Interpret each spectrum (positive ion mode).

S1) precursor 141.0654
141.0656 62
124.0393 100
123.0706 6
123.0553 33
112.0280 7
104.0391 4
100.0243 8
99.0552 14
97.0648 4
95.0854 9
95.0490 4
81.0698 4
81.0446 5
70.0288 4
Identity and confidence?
The ion is C6H9N2O2+. RT 0.8 min.
Annotated peaks: 70.0288 C3H4NO+; 81.0446 C4H5N2+; 99.0552 C4H7N2O+; 123.0553 C6H7N2O+; 124.0393 C6H6NO2+; 141.0656 precursor
Candidates for C6H8N2O2 [M+H]+, with the chance of each: imidazole propionate, O=C(O)CCc1c[nH]cn1: 0.08; 3-(1-hydroxyethylidene)-4-iminopyrrolidin-2-one, CC(O)=C1C(=N)CNC1=O: 0.03; 1-(2-aminoethyl)pyrrole-2,5-dione, NCCN1C(=O)C=CC1=O: 0.03; none of these: 0.86

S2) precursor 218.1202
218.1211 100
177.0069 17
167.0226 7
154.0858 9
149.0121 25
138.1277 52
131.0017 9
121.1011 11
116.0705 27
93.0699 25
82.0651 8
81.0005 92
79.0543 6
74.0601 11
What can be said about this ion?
C10H20NO2S+; most likely C10H19NO2S as [M+H]+. No structure assigned. Likely class: Sulfonyls. RT 0.8 min.
Annotated peaks: 74.0601 C3H8NO+; 79.0543 C6H7+; 81.0005 CH5O2S+; 82.0651 C5H8N+; 93.0699 C7H9+; 116.0705 C5H10NO2+; 121.1011 C9H13+; 138.1277 C9H16N+; 154.0858 C8H12NO2+; 218.1211 precursor
Candidates for C10H19NO2S [M+H]+, with the chance of each: 9-methylsulfonylnonanenitrile, CS(=O)(=O)CCCCCCCCC#N: 0.46; none of these: 0.54

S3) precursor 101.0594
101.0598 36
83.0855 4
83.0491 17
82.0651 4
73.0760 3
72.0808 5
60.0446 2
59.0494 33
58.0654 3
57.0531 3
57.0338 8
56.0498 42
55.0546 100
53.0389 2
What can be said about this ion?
C5H9O2+; most likely C5H8O2 as [M+H]+. No structure assigned. RT 0.8 min.
Annotated peaks: 55.0546 C4H7+; 57.0338 C3H5O+; 59.0494 C3H7O+; 83.0491 C5H7O+; 101.0598 precursor
Candidates for C5H8O2 [M+H]+, with the chance of each: 5-valerolactone, O=C1CCCCO1: 0.49; 4-pentenoic acid, C=CCCC(=O)O: 0.05; Gamma-Valerolactone, CC1CCC(=O)O1: 0.05; Glutaraldehyde, O=CCCCC=O: 0.03; none of these: 0.38

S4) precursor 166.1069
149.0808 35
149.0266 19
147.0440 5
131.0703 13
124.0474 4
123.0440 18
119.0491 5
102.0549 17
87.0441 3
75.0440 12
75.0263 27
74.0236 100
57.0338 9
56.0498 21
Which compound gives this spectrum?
The ion is C6H16NO4+. RT 0.8 min.
Annotated peaks: 57.0338 C3H5O+; 75.0440 C3H7O2+; 131.0703 C6H11O3+; 149.0808 C6H13O4+

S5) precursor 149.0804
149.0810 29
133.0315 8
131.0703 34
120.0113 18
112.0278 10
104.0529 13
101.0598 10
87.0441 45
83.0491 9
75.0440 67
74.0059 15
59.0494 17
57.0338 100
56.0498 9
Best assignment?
The ion is C6H13O4+. RT 0.8 min.
Annotated peaks: 57.0338 C3H5O+; 59.0494 C3H7O+; 75.0440 C3H7O2+; 83.0491 C5H7O+; 87.0441 C4H7O2+; 101.0598 C5H9O2+; 131.0703 C6H11O3+; 149.0810 precursor

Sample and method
Organism or sample type: Panthera tigris
Acquired on: Q Exactive
Sample metadata: material: feces; extract: 50% methanol; method: LC-MS/MS, Q Exactive, DDA
Study: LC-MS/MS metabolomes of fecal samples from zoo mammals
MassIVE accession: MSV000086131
